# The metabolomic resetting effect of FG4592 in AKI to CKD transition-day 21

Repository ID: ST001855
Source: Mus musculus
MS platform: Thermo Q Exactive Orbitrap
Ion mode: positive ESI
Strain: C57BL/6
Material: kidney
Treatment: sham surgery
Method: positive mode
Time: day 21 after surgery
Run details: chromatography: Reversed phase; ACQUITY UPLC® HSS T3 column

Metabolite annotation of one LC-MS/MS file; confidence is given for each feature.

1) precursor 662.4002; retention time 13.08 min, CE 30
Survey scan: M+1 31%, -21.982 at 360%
184.0734 (999), 479.3335 (144), 603.3279 (141, C28H53NaO10P+ (loss of C3H9N)), 86.0967 (100, C5H12N+), 495.2660 (60), 89.0601 (47, C4H9O2+), 104.1072 (47, C5H14NO+), 185.0760 (46)
Assignment: Composition C31H62NNaO10P+; not identified further. Likely class: Glycerophospholipids. This ion alone may not settle the call.

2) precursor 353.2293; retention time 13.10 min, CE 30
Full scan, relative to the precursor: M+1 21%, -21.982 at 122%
353.2296 (999, C18H34NaO5+ (precursor)), 95.0859 (10, C7H11+), 107.0858 (10, C8H11+), 57.0707 (9, C4H9+), 69.0705 (7, C5H9+), 81.0704 (7, C6H9+), 135.1170 (6, C10H15+), 83.0861 (5, C6H11+), 121.1013 (5, C9H13+)
Assignment: C18H34NaO5+; most likely C18H34O5 as [M+Na]+. No structure assigned. This ion alone may not settle the call.

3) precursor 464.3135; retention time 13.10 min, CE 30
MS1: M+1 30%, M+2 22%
292.2998 (999, C20H38N+), 310.3103 (464, C20H40NO+), 405.1397 (173), 293.3036 (135), 390.2766 (88, C20H41NO4P+ (loss of C3H6O2)), 387.1284 (82), 95.0860 (82, C7H11+), 446.3027 (76, C23H45NO5P+ (loss of H2O)), 184.0737 (67, C5H15NO4P+), 85.0289 (63, C4H5O2+), 155.0101 (59, C3H8O5P+), 311.3140 (54), 81.0704 (54, C6H9+), 98.9846 (40), 109.1016 (38), 83.0860 (36), 84.0814 (31), 69.0706 (29), 97.1017 (28), 323.1667 (25), 70.0658 (24), 173.0212 (23), 142.0267 (21), 67.0551 (21)
Assignment: C23H47NO6P+; most likely C23H46NO6P as [M+H]+. No structure assigned. Likely class: Glycerophospholipids.
Possible structures for C23H46NO6P [M+H]+ (probability): CCCCCC=CCC=CCCCCCCCCNCCOP(=O)(O)OCC(O)CO (in silico), p=0.13 | none of these, p=0.87

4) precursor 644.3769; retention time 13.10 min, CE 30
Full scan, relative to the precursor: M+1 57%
341.3050 (999, C21H41O3+), 188.0917 (238, C8H14NO4+), 122.0601 (169, C7H8NO+), 342.3081 (150), 140.0706 (140, C7H10NO2+), 152.0707 (128, C8H10NO2+), 184.0733 (115, C5H15NO4P+), 542.3253 (113, C28H49NO7P+), 220.0375 (63, C7H11NO5P+), 294.0741 (56, C10H17NO7P+), 134.0606 (49, C8H8NO+), 206.1030 (47, C8H16NO5+), 170.0814 (47, C8H12NO3+), 106.0658 (44, C7H8N+), 104.1077 (37), 276.0646 (36), 109.1014 (32)
Assignment: C29H59NO12P+; most likely C29H58NO12P as [M+H]+. No structure assigned. Likely class: Glycerophospholipids.
Possible structures for C29H58NO12P [M+H]+ (probability): CCCCCCCCCCCCCCCCCC(=O)OCC(O)COP(=O)(O)OCCNCC1(O)OCC(O)C(O)C1O, p=0.19 | CCCCCCCCCCCCCCCCCC(=O)OC(CO)COP(=O)(O)OCCNCC1(O)OCC(O)C(O)C1O, p=0.15 | none of these, p=0.66

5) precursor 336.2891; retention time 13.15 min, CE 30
81.0704 (999, C6H9+), 95.0859 (843, C7H11+), 123.1169 (743, C9H15+), 109.1015 (592, C8H13+), 69.0706 (584, C5H9+), 102.0916 (543, C5H12NO+), 83.0861 (445, C6H11+), 67.0549 (436, C5H7+), 135.1170 (418, C10H15+), 97.1016 (401, C7H13+), 93.0703 (381, C7H9+), 319.2998 (352), 121.1013 (331, C9H13+), 86.0605 (321, C4H8NO+), 107.0858 (313, C8H11+), 57.0707 (271, C4H9+), 149.1325 (204, C11H17+), 147.1166 (178, C11H15+), 202.1077 (176), 71.0861 (176, C5H11+), 55.0550 (174, C4H7+), 137.1326 (171, C10H17+), 283.2634 (171, C18H35O2+ (loss of C3H3N)), 133.1013 (163, C10H13+), 105.0699 (153, C8H9+), 114.0917 (138, C6H12NO+), 60.0451 (137, C2H6NO+), 111.1174 (137, C8H15+), 119.0859 (135, C9H11+), 161.1324 (126, C12H17+), 97.0651 (125, C6H9O+), 301.2892 (119), 85.1018 (118, C6H13+), 318.2798 (105, C21H36NO+ (loss of H2O)), 79.0550 (100, C6H7+), 128.1071 (98, C7H14NO+)
Assignment: Composition C21H38NO2+; not identified further.

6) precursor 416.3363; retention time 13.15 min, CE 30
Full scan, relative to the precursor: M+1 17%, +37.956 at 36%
85.0289 (999, C4H5O2+), 60.0815 (747, C3H10N+), 416.3364 (662, C23H46NO5+ (precursor)), 102.0553 (392, C4H8NO2+), 298.3100 (350), 145.0495 (330, C6H9O4+), 119.0857 (225, C9H11+), 356.3159 (207, C21H42NO3+ (loss of C2H4O2)), 338.3052 (157, C21H40NO2+ (loss of C2H6O3)), 357.3195 (126), 95.0859 (111, C7H11+), 184.0732 (89), 126.0220 (85), 81.0704 (80, C6H9+), 120.0892 (68), 74.0606 (68, C3H8NO+), 74.0970 (65, C4H12N+), 83.0860 (64, C6H11+), 86.0606 (62, C4H8NO+), 221.0835 (62), 103.0392 (61, C4H7O3+), 339.3081 (58), 60.0451 (58, C2H6NO+), 203.0209 (55), 308.2948 (54, C20H38NO+), 57.0707 (50, C4H9+), 97.1015 (49, C7H13+), 121.1013 (49, C9H13+), 84.0449 (48, C4H6NO+), 155.0101 (47), 109.1013 (47, C8H13+), 71.0862 (43, C5H11+), 69.0704 (42, C5H9+), 278.2856 (41, C19H36N+), 135.1169 (39), 272.2944 (38)
Assignment: Level 3: CAR 16:0;O | C23H45NO5 | [M+H]+.

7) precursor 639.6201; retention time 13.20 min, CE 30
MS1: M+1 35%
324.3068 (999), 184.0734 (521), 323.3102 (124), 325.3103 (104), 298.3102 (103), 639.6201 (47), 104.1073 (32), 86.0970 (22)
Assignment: Unknown.

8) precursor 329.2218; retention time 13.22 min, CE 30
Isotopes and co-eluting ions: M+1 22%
247.1440 (999, C14H19N2O2+ (loss of C6H10)), 329.2221 (857, C20H29N2O2+ (precursor)), 165.0658 (92, C8H9N2O2+), 248.1473 (83), 83.0859 (40, C6H11+), 230.1176 (26), 122.0602 (24)
Assignment: Ion C20H29N2O2+; neutral C20H28N2O2, RDBE 8; structure open.

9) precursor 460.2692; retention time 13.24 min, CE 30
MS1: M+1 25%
119.0857 (999, C9H11+), 135.0805 (328, C9H11O+), 120.0890 (62), 129.0548 (45, C6H9O3+), 69.0342 (44, C4H5O+), 148.0040 (43), 107.0858 (32), 147.0653 (32), 136.0840 (26), 133.0648 (21), 111.0444 (20)
Assignment: The ion is best explained as C26H38NO6+.

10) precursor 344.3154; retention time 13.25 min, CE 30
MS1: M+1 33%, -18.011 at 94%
344.3165 (999, C20H42NO3+ (precursor)), 134.0812 (222, C5H12NO3+), 88.0762 (186, C4H10NO+), 73.0290 (134, C3H5O2+), 57.0706 (126, C4H9+), 71.0862 (117, C5H11+), 298.3109 (92, C19H40NO+ (loss of CH2O2)), 272.2965 (64), 85.1016 (64, C6H13+), 211.0446 (62), 60.0452 (54, C2H6NO+), 282.2798 (48, C18H36NO+ (loss of C2H6O2)), 116.0711 (37, C5H10NO2+), 95.0859 (34, C7H11+), 284.2962 (34, C18H38NO+ (loss of C2H4O2)), 298.2767 (24), 326.3070 (20, C20H40NO2+ (loss of H2O)), 109.1015 (19, C8H13+), 81.0704 (19, C6H9+), 213.0614 (19), 184.0736 (16), 69.0707 (16, C5H9+), 283.2842 (14), 229.0564 (13), 99.1174 (13, C7H15+), 299.3133 (12), 55.0552 (12, C4H7+), 326.2155 (12), 151.0753 (11), 83.0861 (11, C6H11+), 67.0548 (11, C5H7+), 93.0704 (11, C7H9+), 86.0971 (10, C5H12N+), 156.9992 (9), 269.8982 (9), 195.0512 (9)
Assignment: Composition C20H42NO3+; not identified further.

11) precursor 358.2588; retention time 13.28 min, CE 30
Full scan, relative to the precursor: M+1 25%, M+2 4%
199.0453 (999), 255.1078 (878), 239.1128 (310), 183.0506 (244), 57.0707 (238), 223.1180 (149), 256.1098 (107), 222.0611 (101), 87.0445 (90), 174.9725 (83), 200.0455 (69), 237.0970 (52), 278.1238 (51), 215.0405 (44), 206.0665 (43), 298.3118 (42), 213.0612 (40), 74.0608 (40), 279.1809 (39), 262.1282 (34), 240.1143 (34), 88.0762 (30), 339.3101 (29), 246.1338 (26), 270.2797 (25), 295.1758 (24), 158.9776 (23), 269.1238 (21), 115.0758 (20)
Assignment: No confident match or formula.

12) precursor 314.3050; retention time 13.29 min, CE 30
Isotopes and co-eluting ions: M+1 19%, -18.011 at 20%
296.2948 (999, C19H38NO+ (loss of H2O)), 314.3062 (208, C19H40NO2+ (precursor)), 297.2982 (128), 266.2841 (68, C18H36N+ (loss of CH4O2)), 278.2844 (45, C19H36N+ (loss of 2 H2O)), 100.0761 (42, C5H10NO+), 56.0502 (24), 81.0704 (24), 86.0606 (23), 57.0706 (22)
Assignment: C19H40NO2+; most likely C19H39NO2 as [M+H]+. No structure assigned.
